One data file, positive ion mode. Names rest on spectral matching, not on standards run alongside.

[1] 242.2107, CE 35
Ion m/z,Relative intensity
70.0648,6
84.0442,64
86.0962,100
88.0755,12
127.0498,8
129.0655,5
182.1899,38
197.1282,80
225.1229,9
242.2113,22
Ion formula C14H28NO2+; adduct and structure open. Confidence 0.95. RT 183 s.
Annotated peaks: 70.0648 C4H8N+; 84.0442 C4H6NO+; 86.0962 C5H12N+; 88.0755 C4H10NO+; 182.1899 C12H24N+ loss of C2H4O2; 242.2113 precursor

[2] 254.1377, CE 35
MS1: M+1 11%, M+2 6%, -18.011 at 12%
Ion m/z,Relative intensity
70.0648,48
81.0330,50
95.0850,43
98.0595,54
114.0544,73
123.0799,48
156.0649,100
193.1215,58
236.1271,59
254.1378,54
Ion formula C13H20NO4+; adduct and structure open. Confidence 0.99. RT 183 s.
Annotated peaks: 70.0648 C4H8N+; 81.0330 C5H5O+; 95.0850 C7H11+; 98.0595 C5H8NO+; 114.0544 C5H8NO2+; 123.0799 C8H11O+; 156.0649 C7H10NO3+ loss of C6H10O; 193.1215 C12H17O2+ loss of CH3NO2; 236.1271 C13H18NO3+ loss of H2O; 254.1378 precursor

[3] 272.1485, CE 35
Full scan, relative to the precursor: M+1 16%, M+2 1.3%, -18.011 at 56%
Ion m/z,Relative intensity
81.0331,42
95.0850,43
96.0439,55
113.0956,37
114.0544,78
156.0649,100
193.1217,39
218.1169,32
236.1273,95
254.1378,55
Ion formula C13H22NO5+; adduct and structure open. Confidence 0.99. RT 184 s.
Annotated peaks: 81.0331 C5H5O+; 95.0850 C7H11+; 96.0439 C5H6NO+; 113.0956 C7H13O+; 114.0544 C5H8NO2+; 156.0649 C7H10NO3+; 193.1217 C12H17O2+ loss of CH5NO3; 218.1169 C13H16NO2+ loss of 3 H2O; 236.1273 C13H18NO3+ loss of 2 H2O; 254.1378 C13H20NO4+ loss of H2O

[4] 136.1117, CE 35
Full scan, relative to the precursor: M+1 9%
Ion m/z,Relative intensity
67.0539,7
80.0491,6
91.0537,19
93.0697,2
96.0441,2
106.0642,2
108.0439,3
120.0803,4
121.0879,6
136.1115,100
Ion formula C9H14N+; adduct and structure open. Confidence 1.00. RT 186 s.
Annotated peaks: 67.0539 C5H7+ loss of C4H7N; 80.0491 C5H6N+ loss of C4H8; 91.0537 C7H7+ loss of C2H7N; 93.0697 C7H9+ loss of C2H5N; 106.0642 C7H8N+ loss of C2H6; 120.0803 C8H10N+ loss of CH4; 121.0879 C8H11N+•; 136.1115 precursor

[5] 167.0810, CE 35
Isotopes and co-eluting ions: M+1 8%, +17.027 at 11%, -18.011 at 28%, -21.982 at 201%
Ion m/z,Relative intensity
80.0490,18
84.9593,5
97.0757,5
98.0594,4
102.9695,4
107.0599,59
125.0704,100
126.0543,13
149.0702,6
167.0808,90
Ion C8H11N2O2+, likely [M+H]+ of C8H10N2O2; structure open. Confidence 0.99. RT 186 s.
Annotated peaks: 80.0490 C5H6N+ loss of C3H5NO2; 97.0757 C5H9N2+ loss of C3H2O2; 98.0594 C5H8NO+ loss of C3H3NO; 107.0599 C6H7N2+ loss of C2H4O2; 125.0704 C6H9N2O+ loss of C2H2O; 126.0543 C6H8NO2+ loss of C2H3N; 149.0702 C8H9N2O+ loss of H2O; 167.0808 precursor
Possible structures for C8H10N2O2 [M+H]+ (probability): N-(5-methyl-6-oxo-1H-pyridin-3-yl)acetamide, CC(=O)Nc1c[nH]c(=O)c(C)c1, p=45%; N-(4-methyl-6-oxo-1H-pyridin-3-yl)acetamide, CC(=O)Nc1c[nH]c(=O)cc1C, p=4%; other, p=51%

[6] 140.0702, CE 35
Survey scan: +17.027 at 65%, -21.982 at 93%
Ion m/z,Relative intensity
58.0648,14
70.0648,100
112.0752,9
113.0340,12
Ion formula C7H10NO2+; adduct and structure open. Confidence 1.00. RT 188 s.
Annotated peaks: 58.0648 C3H8N+ loss of C4H2O2; 70.0648 C4H8N+ loss of C3H2O2; 112.0752 C6H10NO+ loss of CO

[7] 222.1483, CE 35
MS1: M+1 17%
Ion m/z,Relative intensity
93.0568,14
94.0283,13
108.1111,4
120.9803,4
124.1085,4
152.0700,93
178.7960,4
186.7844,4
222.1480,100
Ion formula C13H20NO2+; adduct and structure open. Confidence 0.98. RT 189 s.
Annotated peaks: 93.0568 C6H7N+•; 94.0283 C5H4NO+; 152.0700 C8H10NO2+ loss of C5H10; 222.1480 precursor

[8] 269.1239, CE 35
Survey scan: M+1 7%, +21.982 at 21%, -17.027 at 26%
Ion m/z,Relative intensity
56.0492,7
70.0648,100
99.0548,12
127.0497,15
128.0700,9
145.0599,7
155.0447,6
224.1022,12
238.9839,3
Ion C11H17N4O4+, likely [M+H]+ of C11H16N4O4; structure open. Class: Carboxylic acids and derivatives. Confidence 0.99. RT 189 s.
Annotated peaks: 56.0492 C3H6N+; 70.0648 C4H8N+; 99.0548 C4H7N2O+; 127.0497 C5H7N2O2+; 128.0700 C6H10NO2+; 145.0599 C5H9N2O3+; 155.0447 C6H7N2O3+; 224.1022 C10H14N3O3+ loss of CH3NO
Possible structures for C11H16N4O4 [M+H]+ (probability): CN1CC(=O)N(CC(=O)N2CCCC2C(N)=O)C1=O (in silico), p=16%; other, p=84%

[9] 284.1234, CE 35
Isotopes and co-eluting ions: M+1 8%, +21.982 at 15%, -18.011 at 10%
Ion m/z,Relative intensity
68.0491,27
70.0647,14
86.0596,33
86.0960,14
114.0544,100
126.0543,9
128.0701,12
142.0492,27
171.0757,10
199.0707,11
Ion formula C12H18N3O5+; adduct and structure open. Class: Carboxylic acids and derivatives. Confidence 1.00. RT 190 s.
Annotated peaks: 68.0491 C4H6N+; 70.0647 C4H8N+; 86.0596 C4H8NO+; 86.0960 C5H12N+; 114.0544 C5H8NO2+; 126.0543 C6H8NO2+; 128.0701 C6H10NO2+; 142.0492 C6H8NO3+; 171.0757 C7H11N2O3+; 199.0707 C8H11N2O4+ loss of C4H7NO

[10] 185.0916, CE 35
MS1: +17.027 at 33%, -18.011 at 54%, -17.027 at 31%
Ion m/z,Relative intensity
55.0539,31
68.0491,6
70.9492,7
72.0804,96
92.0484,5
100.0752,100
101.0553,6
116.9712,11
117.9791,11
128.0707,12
Ion formula C8H13N2O3+; adduct and structure open. Confidence 1.00. RT 190 s.
Annotated peaks: 55.0539 C4H7+; 68.0491 C4H6N+; 72.0804 C4H10N+; 92.0484 C6H6N+ loss of C2H7NO3; 100.0752 C5H10NO+ loss of C3H3NO2; 128.0707 C6H10NO2+ loss of C2H3NO

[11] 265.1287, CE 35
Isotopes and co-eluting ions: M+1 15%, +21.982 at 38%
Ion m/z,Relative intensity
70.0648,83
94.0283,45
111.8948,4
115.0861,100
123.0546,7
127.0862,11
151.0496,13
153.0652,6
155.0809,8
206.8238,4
Ion C12H17N4O3+, likely [M+H]+ of C12H16N4O3; structure open. Class: Carboxylic acids and derivatives. Confidence 0.96. RT 190 s.
Annotated peaks: 70.0648 C4H8N+; 94.0283 C5H4NO+; 115.0861 C5H11N2O+; 123.0546 C6H7N2O+; 127.0862 C6H11N2O+; 151.0496 C7H7N2O2+; 153.0652 C7H9N2O2+; 155.0809 C7H11N2O2+

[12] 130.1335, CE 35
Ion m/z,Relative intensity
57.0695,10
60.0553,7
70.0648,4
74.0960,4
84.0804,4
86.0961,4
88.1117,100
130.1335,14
Ion C6H16N3+, likely [M+H]+ of C6H15N3; structure open. Class: Organonitrogen compounds. Confidence 0.99. RT 193 s.
Annotated peaks: 57.0695 C4H9+ loss of C2H7N3; 74.0960 C4H12N+ loss of C2H4N2; 84.0804 C5H10N+ loss of CH6N2; 86.0961 C5H12N+ loss of CH4N2; 88.1117 C5H14N+ loss of CH2N2; 130.1335 precursor
Possible structures for C6H15N3 [M+H]+ (probability): 2-pentylguanidine, CCCCCN=C(N)N, p=6%; 2-(3-methylbutyl)guanidine, CC(C)CCN=C(N)N, p=5%; other, p=89%

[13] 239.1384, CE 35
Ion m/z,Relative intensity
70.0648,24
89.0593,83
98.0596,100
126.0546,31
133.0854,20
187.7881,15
Ion formula C12H19N2O3+; adduct and structure open. Confidence 0.99. RT 193 s.
Annotated peaks: 70.0648 C4H8N+; 98.0596 C5H8NO+; 126.0546 C6H8NO2+
Possible structures for C12H18N2O3 [M+H]+ (probability): O=C1CCCN1CC(=O)N1CC(O)(C2CC2)C1, p=19%; other, p=81%

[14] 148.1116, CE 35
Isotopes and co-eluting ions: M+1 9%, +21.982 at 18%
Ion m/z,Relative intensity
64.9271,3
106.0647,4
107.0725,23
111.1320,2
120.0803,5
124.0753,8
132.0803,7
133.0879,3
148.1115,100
Ion formula C10H14N+; adduct and structure open. Confidence 0.97. RT 195 s.
Annotated peaks: 106.0647 C7H8N+ loss of C3H6; 107.0725 C7H9N+•; 120.0803 C8H10N+ loss of C2H4; 132.0803 C9H10N+ loss of CH4; 148.1115 precursor

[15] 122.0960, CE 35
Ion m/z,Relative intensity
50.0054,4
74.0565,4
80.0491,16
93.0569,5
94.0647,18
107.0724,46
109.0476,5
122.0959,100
Ion formula C8H12N+; adduct and structure open. Confidence 1.00. RT 195 s.
Annotated peaks: 80.0491 C5H6N+ loss of C3H6; 93.0569 C6H7N+•; 94.0647 C6H8N+ loss of C2H4; 107.0724 C7H9N+•; 122.0959 precursor

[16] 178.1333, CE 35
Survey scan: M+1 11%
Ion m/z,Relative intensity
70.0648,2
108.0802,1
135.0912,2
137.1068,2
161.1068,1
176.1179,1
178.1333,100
Ion formula C10H16N3+; adduct and structure open. Confidence 1.00. RT 195 s.
Annotated peaks: 70.0648 C4H8N+; 108.0802 C7H10N+ loss of C3H6N2; 135.0912 C8H11N2+ loss of C2H5N; 137.1068 C8H13N2+ loss of C2H3N; 161.1068 C10H13N2+ loss of NH3; 178.1333 precursor

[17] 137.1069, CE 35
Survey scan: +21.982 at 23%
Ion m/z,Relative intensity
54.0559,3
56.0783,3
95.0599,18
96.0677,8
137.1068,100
Ion C8H13N2+, likely [M+H]+ of C8H12N2; structure open. Confidence 0.90. RT 199 s.
Annotated peaks: 95.0599 C5H7N2+ loss of C3H6; 137.1068 precursor
Possible structures (probability): 3-methyl-1-propan-2-ylpyrazin-1-ium, Cc1c[n+](C(C)C)ccn1 as [M]+, p=7%; 3-(cyclopropylmethyl)-5-methyl-1H-pyrazole, Cc1cc(CC2CC2)n[nH]1 as [M+H]+, p=3%; other, p=90%

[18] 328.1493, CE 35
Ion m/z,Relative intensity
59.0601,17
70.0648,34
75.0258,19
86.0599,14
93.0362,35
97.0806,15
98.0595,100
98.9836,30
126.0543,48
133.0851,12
Ion C14H22N3O6+, likely [M+H]+ of C14H21N3O6; structure open. Confidence 0.94. RT 206 s.
Annotated peaks: 59.0601 C2H7N2+; 70.0648 C4H8N+; 86.0599 C4H8NO+; 98.0595 C5H8NO+; 126.0543 C6H8NO2+; 133.0851 C6H13O3+
Possible structures for C14H21N3O6 [M+H]+ (probability): CC(NC(=O)C1CC(O)CN1C(=O)C1CCCN1C=O)C(=O)O (in silico), p=22%; other, p=78%

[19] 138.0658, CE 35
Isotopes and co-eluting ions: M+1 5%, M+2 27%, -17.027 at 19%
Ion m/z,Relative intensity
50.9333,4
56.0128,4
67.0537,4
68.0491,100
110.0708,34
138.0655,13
Ion formula C6H8N3O+; adduct and structure open. Confidence 1.00. RT 211 s.
Annotated peaks: 56.0128 C2H2NO+ loss of C4H6N2; 68.0491 C4H6N+ loss of C2H2N2O; 110.0708 C5H8N3+ loss of CO; 138.0655 precursor

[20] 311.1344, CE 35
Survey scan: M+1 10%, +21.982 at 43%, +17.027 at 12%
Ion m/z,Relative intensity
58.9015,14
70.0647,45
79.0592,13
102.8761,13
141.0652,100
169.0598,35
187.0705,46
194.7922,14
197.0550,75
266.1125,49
Ion formula C13H19N4O5+; adduct and structure open. Class: Carboxylic acids and derivatives. Confidence 0.99. RT 211 s.
Annotated peaks: 70.0647 C4H8N+; 141.0652 C6H9N2O2+; 169.0598 C7H9N2O3+; 187.0705 C7H11N2O4+; 197.0550 C8H9N2O4+; 266.1125 C12H16N3O4+ loss of CH3NO

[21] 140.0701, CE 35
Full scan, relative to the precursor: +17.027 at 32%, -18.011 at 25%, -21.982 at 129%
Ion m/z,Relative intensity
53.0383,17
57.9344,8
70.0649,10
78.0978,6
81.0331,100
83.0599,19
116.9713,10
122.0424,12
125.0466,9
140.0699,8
Ion formula C7H10NO2+; adduct and structure open. Confidence 1.00. RT 212 s.
Annotated peaks: 53.0383 C4H5+ loss of C3H5NO2; 70.0649 C4H8N+ loss of C3H2O2; 81.0331 C5H5O+ loss of C2H5NO; 140.0699 precursor

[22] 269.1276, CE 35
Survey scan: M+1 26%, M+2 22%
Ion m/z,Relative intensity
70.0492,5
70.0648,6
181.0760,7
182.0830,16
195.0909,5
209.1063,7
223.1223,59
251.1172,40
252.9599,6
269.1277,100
Ion C16H17N2O2+, likely [M+H]+ of C16H16N2O2; structure open. Confidence 0.99. RT 214 s.
Annotated peaks: 70.0648 C4H8N+; 181.0760 C12H9N2+ loss of C4H8O2; 182.0830 C12H10N2+•; 195.0909 C13H11N2+ loss of C3H6O2; 209.1063 C14H13N2+ loss of C2H4O2; 223.1223 C15H15N2+ loss of CH2O2; 251.1172 C16H15N2O+ loss of H2O; 269.1277 precursor
Possible structures for C16H16N2O2 [M+H]+ (probability): O=C(O)CCCCc1nccc2c1[nH]c1ccccc12 (in silico), p=12%; CC(CC(=O)O)Cc1nccc2c1[nH]c1ccccc12 (in silico), p=6%; other, p=82%

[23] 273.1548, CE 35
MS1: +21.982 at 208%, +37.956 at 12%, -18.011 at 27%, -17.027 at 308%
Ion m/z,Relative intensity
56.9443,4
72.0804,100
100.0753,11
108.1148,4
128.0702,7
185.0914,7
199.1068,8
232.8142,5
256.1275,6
Ion C11H21N4O4+, likely [M+H]+ of C11H20N4O4; structure open. Confidence 0.79. RT 214 s.
Annotated peaks: 72.0804 C4H10N+; 100.0753 C5H10NO+; 128.0702 C6H10NO2+; 185.0914 C8H13N2O3+ loss of C3H8N2O; 199.1068 C9H15N2O3+ loss of C2H6N2O; 256.1275 C11H18N3O4+ loss of NH3
Possible structures for C11H20N4O4 [M+H]+ (probability): CC(NC(=O)C(NC=O)C(C)C)C(=O)NCC(N)=O (in silico), p=13%; other, p=87%

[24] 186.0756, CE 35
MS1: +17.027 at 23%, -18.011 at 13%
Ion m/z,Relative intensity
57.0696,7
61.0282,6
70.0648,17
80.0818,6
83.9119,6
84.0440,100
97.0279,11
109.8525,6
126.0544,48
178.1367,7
Ion formula C8H12NO4+; adduct and structure open. Confidence 0.99. RT 217 s.
Annotated peaks: 57.0696 C4H9+; 61.0282 C2H5O2+; 70.0648 C4H8N+; 84.0440 C4H6NO+; 97.0279 C5H5O2+ loss of C3H7NO2; 126.0544 C6H8NO2+ loss of C2H4O2

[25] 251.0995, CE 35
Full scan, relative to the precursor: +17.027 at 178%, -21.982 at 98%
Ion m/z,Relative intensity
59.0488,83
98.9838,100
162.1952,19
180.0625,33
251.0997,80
Ion C10H16N2NaO4+, likely [M+Na]+ of C10H16N2O4; structure open. Another ion of the same compound would help confirm this. Confidence 0.93. RT 219 s.
Annotated peaks: 59.0488 C3H7O+; 180.0625 C7H11NNaO3+ loss of C3H5NO; 251.0997 precursor

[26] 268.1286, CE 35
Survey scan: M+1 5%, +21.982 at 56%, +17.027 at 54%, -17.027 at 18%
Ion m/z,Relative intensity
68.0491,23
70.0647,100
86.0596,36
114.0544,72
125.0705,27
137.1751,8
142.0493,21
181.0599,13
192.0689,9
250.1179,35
Ion C12H18N3O4+, likely [M+H]+ of C12H17N3O4; structure open. Confidence 0.94. RT 222 s.
Annotated peaks: 68.0491 C4H6N+; 70.0647 C4H8N+; 86.0596 C4H8NO+; 114.0544 C5H8NO2+; 125.0705 C6H9N2O+; 142.0493 C6H8NO3+; 181.0599 C8H9N2O3+ loss of C4H9NO; 250.1179 C12H16N3O3+ loss of H2O

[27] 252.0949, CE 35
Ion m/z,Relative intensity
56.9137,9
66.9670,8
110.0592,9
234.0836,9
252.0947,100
Ion formula C9H15N3NaO4+; adduct and structure open. Another ion of the same compound would help confirm this. Confidence 0.94. RT 223 s.
Annotated peaks: 110.0592 C6H8NO+; 234.0836 C9H13N3NaO3+ loss of H2O; 252.0947 precursor

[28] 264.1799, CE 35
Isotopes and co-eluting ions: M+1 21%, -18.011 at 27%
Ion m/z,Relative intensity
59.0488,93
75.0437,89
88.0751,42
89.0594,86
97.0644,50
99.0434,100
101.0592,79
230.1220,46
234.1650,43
Ion formula C12H26NO5+; adduct and structure open. Confidence 0.97. RT 225 s.
Annotated peaks: 59.0488 C3H7O+; 75.0437 C3H7O2+; 88.0751 C4H10NO+; 89.0594 C4H9O2+; 97.0644 C6H9O+; 99.0434 C5H7O2+; 101.0592 C5H9O2+

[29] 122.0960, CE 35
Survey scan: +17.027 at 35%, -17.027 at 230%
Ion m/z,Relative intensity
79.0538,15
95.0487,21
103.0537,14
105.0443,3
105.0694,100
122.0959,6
[M+H]+, C8H11N, NCCc1ccccc1, Phenethylamine [level 2]. Class: Benzene and substituted derivatives. RT 226 s.
Annotated peaks: 79.0538 C6H7+ loss of C2H5N; 105.0694 C8H9+ loss of NH3; 122.0959 precursor

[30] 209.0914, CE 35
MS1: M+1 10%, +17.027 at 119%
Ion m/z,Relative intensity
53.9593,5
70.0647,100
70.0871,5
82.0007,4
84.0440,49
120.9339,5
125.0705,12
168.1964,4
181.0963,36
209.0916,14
Ion formula C10H13N2O3+; adduct and structure open. Class: Carboxylic acids and derivatives. Confidence 1.00. RT 234 s.
Annotated peaks: 70.0647 C4H8N+; 84.0440 C4H6NO+; 125.0705 C6H9N2O+ loss of C4H4O2; 181.0963 C9H13N2O2+ loss of CO; 209.0916 precursor

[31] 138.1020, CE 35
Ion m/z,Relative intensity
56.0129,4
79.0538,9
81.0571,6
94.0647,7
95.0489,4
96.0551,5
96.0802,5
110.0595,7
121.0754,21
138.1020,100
Ion formula C7H12N3+; adduct and structure open. Confidence 0.99. RT 235 s.
Annotated peaks: 79.0538 C6H7+ loss of CH5N3; 94.0647 C6H8N+ loss of CH4N2; 96.0551 C4H6N3+ loss of C3H6; 96.0802 C6H10N+ loss of CH2N2; 121.0754 C7H9N2+ loss of NH3; 138.1020 precursor

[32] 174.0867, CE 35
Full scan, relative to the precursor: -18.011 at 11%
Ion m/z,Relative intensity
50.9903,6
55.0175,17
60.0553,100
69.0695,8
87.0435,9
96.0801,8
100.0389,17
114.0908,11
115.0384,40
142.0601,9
Ion C6H12N3O3+, likely [M+H]+ of C6H11N3O3; structure open. Confidence 0.98. RT 235 s.
Annotated peaks: 55.0175 C3H3O+; 69.0695 C5H9+; 87.0435 C4H7O2+ loss of C2H5N3O; 100.0389 C4H6NO2+ loss of C2H6N2O; 115.0384 C5H7O3+ loss of CH5N3; 142.0601 C5H8N3O2+ loss of CH4O

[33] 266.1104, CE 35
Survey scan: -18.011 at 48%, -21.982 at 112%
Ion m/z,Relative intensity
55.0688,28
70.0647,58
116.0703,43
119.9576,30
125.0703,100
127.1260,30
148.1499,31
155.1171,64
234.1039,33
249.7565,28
Ion formula C10H17N3NaO4+; adduct and structure open. Class: Carboxylic acids and derivatives. Another ion of the same compound would help confirm this. Confidence 0.97. RT 236 s.
Annotated peaks: 70.0647 C4H8N+; 116.0703 C5H10NO2+; 125.0703 C6H9N2O+; 155.1171 C8H15N2O+

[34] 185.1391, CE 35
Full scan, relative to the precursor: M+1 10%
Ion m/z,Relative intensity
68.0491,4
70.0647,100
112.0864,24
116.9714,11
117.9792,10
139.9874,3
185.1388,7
Ion formula C8H17N4O+; adduct and structure open. Confidence 0.97. RT 238 s.
Annotated peaks: 70.0647 C4H8N+; 112.0864 C5H10N3+ loss of C3H7NO; 185.1388 precursor

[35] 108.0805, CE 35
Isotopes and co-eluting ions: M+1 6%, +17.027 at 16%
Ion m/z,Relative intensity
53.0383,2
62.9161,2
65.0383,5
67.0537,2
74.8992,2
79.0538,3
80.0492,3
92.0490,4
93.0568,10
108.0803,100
Ion C7H10N+, likely [M+H]+ of C7H9N; structure open. Class: Pyridines and derivatives. Confidence 0.94. RT 241 s.
Annotated peaks: 53.0383 C4H5+ loss of C3H5N; 65.0383 C5H5+ loss of C2H5N; 67.0537 C5H7+ loss of C2H3N; 79.0538 C6H7+ loss of CH3N; 80.0492 C5H6N+ loss of C2H4; 92.0490 C6H6N+ loss of CH4; 93.0568 C6H7N+•; 108.0803 precursor

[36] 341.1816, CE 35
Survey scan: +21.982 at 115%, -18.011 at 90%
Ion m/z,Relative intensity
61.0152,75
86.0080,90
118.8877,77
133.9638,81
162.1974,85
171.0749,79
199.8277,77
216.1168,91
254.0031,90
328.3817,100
No annotation. RT 242 s.

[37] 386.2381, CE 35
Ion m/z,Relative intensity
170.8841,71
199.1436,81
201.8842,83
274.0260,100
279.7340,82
Unknown. RT 243 s.

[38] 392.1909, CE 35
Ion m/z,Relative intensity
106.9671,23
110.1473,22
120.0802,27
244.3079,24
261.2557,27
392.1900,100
Not annotated. RT 247 s.

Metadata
Source: Homo sapiens
MS platform: Obitrap ID-X Tribrid
Method: HILIC, positive ESI, metabolomics
Clinical group: deceased body donor
Decomposition stage: Skeletonised
Time: 834 days post-mortem
Material: tibial bone
Data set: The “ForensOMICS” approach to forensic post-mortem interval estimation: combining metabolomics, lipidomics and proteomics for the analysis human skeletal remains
